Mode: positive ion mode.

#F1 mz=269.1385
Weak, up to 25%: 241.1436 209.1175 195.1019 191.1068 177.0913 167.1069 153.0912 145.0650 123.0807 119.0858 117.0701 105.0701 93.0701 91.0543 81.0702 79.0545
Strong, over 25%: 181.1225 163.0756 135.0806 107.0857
Composition C14H21O5+; not identified further. (p = 1.00). Retention time: 5.3 min.
Assigned peaks: 209.1175 = C12H17O3+ loss of C2H4O2; 195.1019 = C11H15O3+ loss of C3H6O2; 191.1068 = C12H15O2+ loss of C2H6O3; 181.1225 = C11H17O2+ loss of C3H4O3; 167.1069 = C10H15O2+; 163.0756 = C10H11O2+; 135.0806 = C9H11O+; 117.0701 = C9H9+; 107.0857 = C8H11+

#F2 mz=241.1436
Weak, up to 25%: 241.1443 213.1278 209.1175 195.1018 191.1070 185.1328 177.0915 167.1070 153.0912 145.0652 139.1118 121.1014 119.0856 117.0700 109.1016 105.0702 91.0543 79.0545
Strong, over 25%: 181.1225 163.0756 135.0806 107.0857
Ion C13H21O4+, likely [M+H]+ of C13H20O4; structure open. (p = 0.93). Retention time: 5.2 min.
Assigned peaks: 241.1443 = C13H21O4+ precursor; 209.1175 = C12H17O3+ loss of CH4O; 191.1070 = C12H15O2+ loss of CH6O2; 181.1225 = C11H17O2+ loss of C2H4O2; 167.1070 = C10H15O2+ loss of C3H6O2; 163.0756 = C10H11O2+ loss of C3H10O2; 135.0806 = C9H11O+; 117.0700 = C9H9+; 107.0857 = C8H11+

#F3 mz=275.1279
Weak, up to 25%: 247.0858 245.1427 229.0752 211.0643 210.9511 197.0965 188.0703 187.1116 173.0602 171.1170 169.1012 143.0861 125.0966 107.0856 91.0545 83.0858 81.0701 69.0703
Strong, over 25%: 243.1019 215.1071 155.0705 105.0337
Composition C16H19O4+; not identified further. (p = 0.99). Retention time: 5.4 min.
Assigned peaks: 243.1019 = C15H15O3+ loss of CH4O; 215.1071 = C14H15O2+ loss of C2H4O2; 197.0965 = C14H13O+ loss of C2H6O3; 187.1116 = C13H15O+ loss of C3H4O3; 171.1170 = C13H15+; 169.1012 = C13H13+; 155.0705 = C8H11O3+; 105.0337 = C7H5O+

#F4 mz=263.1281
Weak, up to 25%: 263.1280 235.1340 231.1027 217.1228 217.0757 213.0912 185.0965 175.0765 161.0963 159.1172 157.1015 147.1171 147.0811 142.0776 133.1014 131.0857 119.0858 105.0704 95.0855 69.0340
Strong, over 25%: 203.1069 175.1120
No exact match. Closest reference: Genipin, COC(=O)C1=COC(O)C2C(CO)=CCC12 ([M+H-H2O]+ 209.0808), shifted by +54.0470 (+C4H6). Ion formula C15H19O4+. Treat the relationship as a lead only. Retention time: 5.8 min.
Assigned peaks: 263.1280 = C15H19O4+ precursor; 235.1340 = C14H19O3+ loss of CO; 231.1027 = C14H15O3+ loss of CH4O; 217.1228 = C14H17O2+ loss of CH2O2; 213.0912 = C14H13O2+ loss of CH6O2; 203.1069 = C13H15O2+ loss of C2H4O2; 185.0965 = C13H13O+ loss of C2H6O3; 175.1120 = C12H15O+ loss of C3H4O3; 161.0963 = C11H13O+; 159.1172 = C12H15+; 157.1015 = C12H13+; 147.1171 = C11H15+; 133.1014 = C10H13+; 105.0704 = C8H9+

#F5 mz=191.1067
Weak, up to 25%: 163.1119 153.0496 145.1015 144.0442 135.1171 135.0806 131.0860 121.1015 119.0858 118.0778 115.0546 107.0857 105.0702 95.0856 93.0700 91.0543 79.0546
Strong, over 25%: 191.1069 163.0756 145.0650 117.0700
Composition C12H15O2+; not identified further. (p = 1.00). Retention time: 5.3 min.
Assigned peaks: 191.1069 = C12H15O2+ precursor; 163.0756 = C10H11O2+ loss of C2H4; 145.0650 = C10H9O+ loss of C2H6O; 135.1171 = C10H15+ loss of C2O2; 135.0806 = C9H11O+ loss of C3H4O; 119.0858 = C9H11+ loss of C3H4O2; 117.0700 = C9H9+ loss of C3H6O2; 91.0543 = C7H7+

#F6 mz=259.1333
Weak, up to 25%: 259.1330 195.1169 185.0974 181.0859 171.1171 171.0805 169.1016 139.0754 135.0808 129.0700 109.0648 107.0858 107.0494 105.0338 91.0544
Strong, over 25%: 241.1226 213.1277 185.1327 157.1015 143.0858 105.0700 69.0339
Ion C16H19O3+, likely [M+H]+ of C16H18O3; structure open. (p = 0.88). Retention time: 5.4 min.
Assigned peaks: 259.1330 = C16H19O3+ precursor; 241.1226 = C16H17O2+ loss of H2O; 213.1277 = C15H17O+ loss of CH2O2; 195.1169 = C15H15+ loss of CH2O2 + H2O; 185.1327 = C14H17+ loss of C2H2O3; 185.0974 = C13H13O+ loss of C3H6O2; 171.1171 = C13H15+ loss of C3H4O3; 171.0805 = C12H11O+ loss of C4H8O2; 169.1016 = C13H13+ loss of C3H6O3; 157.1015 = C12H13+; 143.0858 = C11H11+; 139.0754 = C8H11O2+; 129.0700 = C10H9+; 109.0648 = C7H9O+; 107.0858 = C8H11+; 105.0700 = C8H9+; 105.0338 = C7H5O+; 91.0544 = C7H7+; 69.0339 = C4H5O+

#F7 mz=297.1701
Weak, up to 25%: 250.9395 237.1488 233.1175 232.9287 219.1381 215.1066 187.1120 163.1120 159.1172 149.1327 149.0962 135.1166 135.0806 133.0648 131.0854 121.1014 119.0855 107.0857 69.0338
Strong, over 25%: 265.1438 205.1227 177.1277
Ion C16H25O5+, likely [M+H]+ of C16H24O5; structure open. (p = 0.99). Retention time: 5.5 min.
Assigned peaks: 265.1438 = C15H21O4+ loss of CH4O; 237.1488 = C14H21O3+ loss of C2H4O2; 233.1175 = C14H17O3+ loss of C2H8O2; 205.1227 = C13H17O2+ loss of C3H8O3; 187.1120 = C13H15O+; 177.1277 = C12H17O+; 159.1172 = C12H15+; 149.1327 = C11H17+; 135.0806 = C9H11O+; 121.1014 = C9H13+; 69.0338 = C4H5O+

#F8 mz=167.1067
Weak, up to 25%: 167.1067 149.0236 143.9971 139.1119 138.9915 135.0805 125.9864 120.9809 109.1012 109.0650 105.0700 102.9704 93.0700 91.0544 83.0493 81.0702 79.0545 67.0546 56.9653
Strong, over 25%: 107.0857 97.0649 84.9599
Composition C10H15O2+; not identified further. (p = 1.00). Retention time: 5.3 min.
Assigned peaks: 167.1067 = C10H15O2+ precursor; 139.1119 = C9H15O+ loss of CO; 135.0805 = C9H11O+ loss of CH4O; 109.0650 = C7H9O+ loss of C3H6O; 107.0857 = C8H11+ loss of C2H4O2; 105.0700 = C8H9+ loss of C2H6O2; 97.0649 = C6H9O+ loss of C4H6O; 91.0544 = C7H7+ loss of C3H8O2; 83.0493 = C5H7O+ loss of C5H8O; 79.0545 = C6H7+ loss of C4H8O2

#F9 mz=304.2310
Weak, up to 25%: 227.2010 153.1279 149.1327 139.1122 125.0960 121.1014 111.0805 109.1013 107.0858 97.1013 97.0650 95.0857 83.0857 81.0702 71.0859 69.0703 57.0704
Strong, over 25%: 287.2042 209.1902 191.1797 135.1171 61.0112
Composition C16H34NO2S+; not identified further. (p = 0.92). Retention time: 5.5 min.
Assigned peaks: 287.2042 = C16H31O2S+ loss of NH3; 227.2010 = C14H27O2+ loss of C2H7NS; 209.1902 = C14H25O+ loss of C2H9NOS; 191.1797 = C14H23+; 153.1279 = C10H17O+; 149.1327 = C11H17+; 139.1122 = C9H15O+; 135.1171 = C10H15+; 125.0960 = C8H13O+; 121.1014 = C9H13+; 111.0805 = C7H11O+; 109.1013 = C8H13+; 107.0858 = C8H11+; 97.1013 = C7H13+; 97.0650 = C6H9O+; 95.0857 = C7H11+; 83.0857 = C6H11+; 81.0702 = C6H9+; 71.0859 = C5H11+; 69.0703 = C5H9+; 61.0112 = C2H5S+; 57.0704 = C4H9+

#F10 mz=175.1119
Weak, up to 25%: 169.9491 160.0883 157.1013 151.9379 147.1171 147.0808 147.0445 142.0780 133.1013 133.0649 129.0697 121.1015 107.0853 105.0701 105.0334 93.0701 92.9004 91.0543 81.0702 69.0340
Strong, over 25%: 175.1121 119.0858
Composition C12H15O+; not identified further. (p = 0.99). Retention time: 5.4 min.
Assigned peaks: 175.1121 = C12H15O+ precursor; 160.0883 = C11H12O+•; 157.1013 = C12H13+ loss of H2O; 147.1171 = C11H15+ loss of CO; 147.0808 = C10H11O+ loss of C2H4; 142.0780 = C11H10+•; 133.1013 = C10H13+ loss of C2H2O; 133.0649 = C9H9O+ loss of C3H6; 129.0697 = C10H9+ loss of C2H6O; 121.1015 = C9H13+ loss of C3H2O; 119.0858 = C9H11+ loss of C3H4O; 107.0853 = C8H11+ loss of C4H4O; 105.0701 = C8H9+ loss of C4H6O; 105.0334 = C7H5O+ loss of C5H10; 93.0701 = C7H9+ loss of C5H6O; 91.0543 = C7H7+ loss of C5H8O; 81.0702 = C6H9+ loss of C6H6O; 69.0340 = C4H5O+

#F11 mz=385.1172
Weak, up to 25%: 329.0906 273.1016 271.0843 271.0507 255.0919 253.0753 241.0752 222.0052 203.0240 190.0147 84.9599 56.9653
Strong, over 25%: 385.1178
Not annotated. Retention time: 5.3 min.

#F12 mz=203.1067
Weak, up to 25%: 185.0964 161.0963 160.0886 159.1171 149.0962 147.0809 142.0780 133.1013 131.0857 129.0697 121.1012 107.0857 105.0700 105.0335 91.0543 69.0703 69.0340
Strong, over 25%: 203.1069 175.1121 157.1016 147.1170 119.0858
Composition C13H15O2+; not identified further. (p = 1.00). Retention time: 5.4 min.
Assigned peaks: 203.1069 = C13H15O2+ precursor; 185.0964 = C13H13O+ loss of H2O; 175.1121 = C12H15O+ loss of CO; 161.0963 = C11H13O+ loss of C2H2O; 159.1171 = C12H15+ loss of CO2; 157.1016 = C12H13+ loss of CH2O2; 149.0962 = C10H13O+ loss of C3H2O; 147.1170 = C11H15+ loss of C2O2; 147.0809 = C10H11O+ loss of C3H4O; 142.0780 = C11H10+•; 133.1013 = C10H13+ loss of C3H2O2; 131.0857 = C10H11+ loss of C3H4O2; 129.0697 = C10H9+ loss of C3H6O2; 121.1012 = C9H13+ loss of C4H2O2; 119.0858 = C9H11+ loss of C4H4O2; 107.0857 = C8H11+ loss of C5H4O2; 105.0700 = C8H9+ loss of C5H6O2; 105.0335 = C7H5O+ loss of C6H10O; 91.0543 = C7H7+; 69.0703 = C5H9+; 69.0340 = C4H5O+

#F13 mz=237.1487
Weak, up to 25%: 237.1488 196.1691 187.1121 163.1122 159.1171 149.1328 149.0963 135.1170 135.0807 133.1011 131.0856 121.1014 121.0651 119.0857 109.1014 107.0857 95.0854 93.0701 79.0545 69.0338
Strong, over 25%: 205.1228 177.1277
Composition C14H21O3+; not identified further. (p = 1.00) Co-elutes with F7, which gives this ion as a fragment: possibly formed in the source. Retention time: 5.5 min.
Assigned peaks: 237.1488 = C14H21O3+ precursor; 205.1228 = C13H17O2+ loss of CH4O; 187.1121 = C13H15O+ loss of CH6O2; 177.1277 = C12H17O+ loss of C2H4O2; 163.1122 = C11H15O+ loss of C3H6O2; 159.1171 = C12H15+ loss of C2H6O3; 149.1328 = C11H17+ loss of C3H4O3; 149.0963 = C10H13O+ loss of C4H8O2; 135.0807 = C9H11O+; 121.1014 = C9H13+; 119.0857 = C9H11+; 107.0857 = C8H11+; 93.0701 = C7H9+

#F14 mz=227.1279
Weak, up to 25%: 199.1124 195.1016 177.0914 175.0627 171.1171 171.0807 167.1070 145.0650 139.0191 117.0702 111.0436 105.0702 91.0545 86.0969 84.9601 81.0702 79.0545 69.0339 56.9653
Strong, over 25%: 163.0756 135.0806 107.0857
Ion C12H19O4+, likely [M+H]+ of C12H18O4; structure open. (p = 0.97). Retention time: 5.3 min.
Assigned peaks: 195.1016 = C11H15O3+ loss of CH4O; 177.0914 = C11H13O2+ loss of CH6O2; 167.1070 = C10H15O2+ loss of C2H4O2; 163.0756 = C10H11O2+ loss of C2H8O2; 135.0806 = C9H11O+ loss of C3H8O3; 117.0702 = C9H9+; 107.0857 = C8H11+; 91.0545 = C7H7+; 79.0545 = C6H7+

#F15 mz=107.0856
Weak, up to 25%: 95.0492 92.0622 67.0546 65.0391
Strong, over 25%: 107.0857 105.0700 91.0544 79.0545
Composition C8H11+; not identified further. (p = 1.00). Retention time: 5.4 min.
Assigned peaks: 107.0857 = C8H11+ precursor; 91.0544 = C7H7+ loss of CH4; 79.0545 = C6H7+ loss of C2H4; 65.0391 = C5H5+ loss of C3H6

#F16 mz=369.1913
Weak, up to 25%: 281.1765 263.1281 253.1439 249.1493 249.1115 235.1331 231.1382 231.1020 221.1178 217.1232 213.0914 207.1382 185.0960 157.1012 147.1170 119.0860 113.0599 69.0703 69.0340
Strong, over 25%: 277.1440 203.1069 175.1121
Ion C19H29O7+, likely [M+H]+ of C19H28O7; structure open. (p = 0.95). Retention time: 5.8 min.
Assigned peaks: 277.1440 = C16H21O4+ loss of C3H8O3; 263.1281 = C15H19O4+; 249.1493 = C15H21O3+; 235.1331 = C14H19O3+; 221.1178 = C13H17O3+; 207.1382 = C13H19O2+; 203.1069 = C13H15O2+; 185.0960 = C13H13O+; 175.1121 = C12H15O+; 157.1012 = C12H13+; 147.1170 = C11H15+; 119.0860 = C9H11+

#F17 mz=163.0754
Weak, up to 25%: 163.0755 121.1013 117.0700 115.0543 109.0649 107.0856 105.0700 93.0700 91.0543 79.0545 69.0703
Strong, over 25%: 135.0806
Composition C10H11O2+; not identified further. (p = 1.00). Retention time: 5.3 min.
Assigned peaks: 163.0755 = C10H11O2+ precursor; 135.0806 = C9H11O+ loss of CO; 117.0700 = C9H9+ loss of CH2O2; 107.0856 = C8H11+ loss of C2O2; 105.0700 = C8H9+ loss of C2H2O2; 93.0700 = C7H9+ loss of C3H2O2; 91.0543 = C7H7+ loss of C3H4O2; 79.0545 = C6H7+ loss of C4H4O2

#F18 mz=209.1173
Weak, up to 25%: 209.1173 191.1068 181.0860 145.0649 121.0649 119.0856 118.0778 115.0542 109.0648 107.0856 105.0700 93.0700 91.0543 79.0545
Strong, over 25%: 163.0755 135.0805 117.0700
Composition C12H17O3+; not identified further. (p = 1.00). Retention time: 5.3 min.
Assigned peaks: 209.1173 = C12H17O3+ precursor; 191.1068 = C12H15O2+ loss of H2O; 163.0755 = C10H11O2+ loss of C2H6O; 145.0649 = C10H9O+ loss of C2H8O2; 135.0805 = C9H11O+ loss of C3H6O2; 119.0856 = C9H11+ loss of C3H6O3; 117.0700 = C9H9+ loss of C3H8O3; 107.0856 = C8H11+; 91.0543 = C7H7+

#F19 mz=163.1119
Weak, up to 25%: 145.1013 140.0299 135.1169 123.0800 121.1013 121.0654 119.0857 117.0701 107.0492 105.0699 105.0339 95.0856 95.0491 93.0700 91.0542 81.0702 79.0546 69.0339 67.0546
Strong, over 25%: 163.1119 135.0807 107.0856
Composition C11H15O+; not identified further. (p = 1.00). Retention time: 5.6 min.
Assigned peaks: 163.1119 = C11H15O+ precursor; 145.1013 = C11H13+ loss of H2O; 135.1169 = C10H15+ loss of CO; 135.0807 = C9H11O+ loss of C2H4; 123.0800 = C8H11O+ loss of C3H4; 121.1013 = C9H13+ loss of C2H2O; 121.0654 = C8H9O+ loss of C3H6; 119.0857 = C9H11+ loss of C2H4O; 117.0701 = C9H9+ loss of C2H6O; 107.0856 = C8H11+ loss of C3H4O; 107.0492 = C7H7O+ loss of C4H8; 105.0699 = C8H9+ loss of C3H6O; 105.0339 = C7H5O+ loss of C4H10; 95.0856 = C7H11+ loss of C4H4O; 95.0491 = C6H7O+ loss of C5H8; 93.0700 = C7H9+ loss of C4H6O; 91.0542 = C7H7+ loss of C4H8O; 81.0702 = C6H9+ loss of C5H6O; 79.0546 = C6H7+ loss of C5H8O; 69.0339 = C4H5O+ loss of C7H10; 67.0546 = C5H7+ loss of C6H8O

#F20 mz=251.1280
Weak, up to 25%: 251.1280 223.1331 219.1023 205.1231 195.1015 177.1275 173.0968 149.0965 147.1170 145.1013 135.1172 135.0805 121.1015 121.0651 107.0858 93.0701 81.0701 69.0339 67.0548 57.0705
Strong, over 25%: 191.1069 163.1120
Level 3: related to the [M+H-H2O]+ ion of Genipin, COC(=O)C1=COC(O)C2C(CO)=CCC12, with +C3H6 (+42.0470 Da). That gives C14H19O4+. Treat the relationship as a lead only. Retention time: 5.6 min.
Assigned peaks: 251.1280 = C14H19O4+ precursor; 223.1331 = C13H19O3+ loss of CO; 219.1023 = C13H15O3+ loss of CH4O; 205.1231 = C13H17O2+ loss of CH2O2; 191.1069 = C12H15O2+ loss of C2H4O2; 177.1275 = C12H17O+ loss of C2H2O3; 173.0968 = C12H13O+ loss of C2H6O3; 163.1120 = C11H15O+ loss of C3H4O3; 149.0965 = C10H13O+; 147.1170 = C11H15+; 145.1013 = C11H13+; 135.1172 = C10H15+; 135.0805 = C9H11O+; 121.1015 = C9H13+; 121.0651 = C8H9O+; 93.0701 = C7H9+; 81.0701 = C6H9+

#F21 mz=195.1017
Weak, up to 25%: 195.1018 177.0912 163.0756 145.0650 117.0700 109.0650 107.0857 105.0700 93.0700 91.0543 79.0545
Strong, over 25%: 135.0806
Composition C11H15O3+; not identified further. (p = 1.00). Retention time: 5.3 min.
Assigned peaks: 195.1018 = C11H15O3+ precursor; 163.0756 = C10H11O2+ loss of CH4O; 135.0806 = C9H11O+ loss of C2H4O2; 117.0700 = C9H9+ loss of C2H6O3; 107.0857 = C8H11+ loss of C3H4O3

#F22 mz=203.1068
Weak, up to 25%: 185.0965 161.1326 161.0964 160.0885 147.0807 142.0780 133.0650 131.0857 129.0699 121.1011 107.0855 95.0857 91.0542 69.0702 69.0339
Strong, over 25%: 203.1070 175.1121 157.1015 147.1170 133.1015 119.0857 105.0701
Composition C13H15O2+; not identified further. (p = 1.00) May be an in-source fragment of F16. Retention time: 5.8 min.
Assigned peaks: 203.1070 = C13H15O2+ precursor; 185.0965 = C13H13O+ loss of H2O; 175.1121 = C12H15O+ loss of CO; 161.0964 = C11H13O+ loss of C2H2O; 160.0885 = C11H12O+•; 157.1015 = C12H13+ loss of CH2O2; 147.1170 = C11H15+ loss of C2O2; 147.0807 = C10H11O+ loss of C3H4O; 142.0780 = C11H10+•; 133.1015 = C10H13+ loss of C3H2O2; 133.0650 = C9H9O+ loss of C4H6O; 131.0857 = C10H11+ loss of C3H4O2; 129.0699 = C10H9+ loss of C3H6O2; 121.1011 = C9H13+ loss of C4H2O2; 119.0857 = C9H11+ loss of C4H4O2; 107.0855 = C8H11+ loss of C5H4O2; 105.0701 = C8H9+ loss of C5H6O2; 95.0857 = C7H11+; 91.0542 = C7H7+; 69.0702 = C5H9+; 69.0339 = C4H5O+

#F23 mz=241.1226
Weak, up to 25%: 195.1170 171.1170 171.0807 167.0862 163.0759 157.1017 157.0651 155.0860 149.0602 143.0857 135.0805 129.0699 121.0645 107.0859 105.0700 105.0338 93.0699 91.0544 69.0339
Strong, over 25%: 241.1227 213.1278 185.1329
Composition C16H17O2+; not identified further. (p = 1.00). Retention time: 5.5 min.
Assigned peaks: 241.1227 = C16H17O2+ precursor; 213.1278 = C15H17O+ loss of CO; 195.1170 = C15H15+ loss of CH2O2; 185.1329 = C14H17+ loss of C2O2; 171.1170 = C13H15+ loss of C3H2O2; 171.0807 = C12H11O+ loss of C4H6O; 167.0862 = C13H11+ loss of C3H6O2; 163.0759 = C10H11O2+ loss of C6H6; 157.1017 = C12H13+ loss of C4H4O2; 157.0651 = C11H9O+ loss of C5H8O; 149.0602 = C9H9O2+ loss of C7H8; 143.0857 = C11H11+ loss of C5H6O2; 135.0805 = C9H11O+; 129.0699 = C10H9+; 121.0645 = C8H9O+; 107.0859 = C8H11+; 105.0700 = C8H9+; 93.0699 = C7H9+; 91.0544 = C7H7+; 69.0339 = C4H5O+

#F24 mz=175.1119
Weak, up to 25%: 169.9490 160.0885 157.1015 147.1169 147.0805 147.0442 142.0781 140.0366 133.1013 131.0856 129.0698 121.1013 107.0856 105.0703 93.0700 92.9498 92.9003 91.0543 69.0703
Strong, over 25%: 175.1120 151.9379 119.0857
Composition C12H15O+; not identified further. (p = 0.99) May be an in-source fragment of F22. Retention time: 5.8 min.
Assigned peaks: 175.1120 = C12H15O+ precursor; 160.0885 = C11H12O+•; 157.1015 = C12H13+ loss of H2O; 147.1169 = C11H15+ loss of CO; 147.0805 = C10H11O+ loss of C2H4; 142.0781 = C11H10+•; 133.1013 = C10H13+ loss of C2H2O; 131.0856 = C10H11+ loss of C2H4O; 129.0698 = C10H9+ loss of C2H6O; 121.1013 = C9H13+ loss of C3H2O; 119.0857 = C9H11+ loss of C3H4O; 107.0856 = C8H11+ loss of C4H4O; 105.0703 = C8H9+ loss of C4H6O; 93.0700 = C7H9+ loss of C5H6O; 91.0543 = C7H7+ loss of C5H8O; 69.0703 = C5H9+

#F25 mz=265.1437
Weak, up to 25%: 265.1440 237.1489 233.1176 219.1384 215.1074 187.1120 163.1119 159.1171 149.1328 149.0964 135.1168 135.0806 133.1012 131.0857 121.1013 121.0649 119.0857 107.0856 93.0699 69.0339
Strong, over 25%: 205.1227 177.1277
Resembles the [M+H-H2O]+ spectrum of Genipin (COC(=O)C1=COC(O)C2C(CO)=CCC12, m/z 209.0808); the precursor differs by +C4H8. That gives C15H21O4+. Treat the relationship as a lead only. Retention time: 5.4 min.
Assigned peaks: 265.1440 = C15H21O4+ precursor; 237.1489 = C14H21O3+ loss of CO; 233.1176 = C14H17O3+ loss of CH4O; 219.1384 = C14H19O2+ loss of CH2O2; 215.1074 = C14H15O2+ loss of CH6O2; 205.1227 = C13H17O2+ loss of C2H4O2; 187.1120 = C13H15O+ loss of C2H6O3; 177.1277 = C12H17O+ loss of C3H4O3; 163.1119 = C11H15O+; 159.1171 = C12H15+; 149.1328 = C11H17+; 135.1168 = C10H15+; 135.0806 = C9H11O+; 121.0649 = C8H9O+; 93.0699 = C7H9+

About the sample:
Organism listed for the study: Bacteria
Acquired on: Q Exactive
Study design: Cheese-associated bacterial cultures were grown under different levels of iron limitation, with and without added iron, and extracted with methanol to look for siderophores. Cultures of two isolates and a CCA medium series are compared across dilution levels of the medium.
Treatment: iron added
Strain: JB182
Project: Cheese culture extracts 20190516
